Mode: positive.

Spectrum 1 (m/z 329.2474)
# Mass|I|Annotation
67.0547|30|C5H7+
81.0701|40|C6H9+
90.9767|47|
91.0543|27|C7H7+
93.0700|33|C7H9+
95.0856|31|C7H11+
105.0698|38|C8H9+
107.0856|25|C8H11+
109.1013|31|C8H13+
119.0858|28|C9H11+
121.1011|25|C9H13+
131.0857|29|C10H11+
133.1012|53|C10H13+
135.1169|29|C10H15+
145.1012|27|C11H13+
147.1167|16|C11H15+
149.1328|10|C11H17+
159.1172|12|C12H15+
161.1330|14|C12H17+
163.1482|16|C12H19+
173.1325|14|C13H17+
175.1479|16|C13H19+
201.1647|11|C15H21+
215.1798|14|C16H23+
220.9347|16|
223.1501|10|
311.2380|9|C22H31O+
329.2483|100|C22H33O2+ precursor
Call: The ion is C22H33O2+. (p = 1.00). RT = 462 s

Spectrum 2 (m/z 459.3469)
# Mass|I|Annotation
55.0549|3|
57.0704|3|
69.0703|8|C5H9+
81.0701|10|C6H9+
83.0857|5|C6H11+
95.0856|9|C7H11+
97.1012|5|C7H13+
107.0854|4|
109.1014|8|C8H13+
121.1013|4|C9H13+
123.1167|3|
135.1169|4|C10H15+
149.0963|11|C10H13O+
163.1119|6|C11H15O+
165.0912|100|C10H13O2+
166.0950|4|
175.1118|5|C12H15O+
177.0910|10|C11H13O2+
191.1069|8|C12H15O2+
199.1122|5|C14H15O+
203.1077|6|C13H15O2+
205.1223|15|C13H17O2+
413.3451|6|
441.3360|10|C29H45O3+
447.3460|3|
459.3465|3|C29H47O4+ precursor
Call: The ion is C29H47O4+. Class: Prenol lipids. (p = 1.00). RT = 471 s

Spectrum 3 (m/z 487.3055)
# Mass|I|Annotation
81.0702|9|C6H9+
93.0700|5|C7H9+
95.0854|14|C7H11+
107.0856|8|C8H11+
109.1013|11|C8H13+
121.1013|8|C9H13+
123.1169|5|C9H15+
135.1165|6|C10H15+
154.0630|5|
169.0858|5|C9H13O3+
181.0860|5|C10H13O3+
197.0809|100|C10H13O4+
198.0844|7|
231.1013|7|C14H15O3+
237.1122|10|C13H17O4+
Call: The ion is C29H43O6+. Class: Prenol lipids. (p = 1.00). RT = 461 s
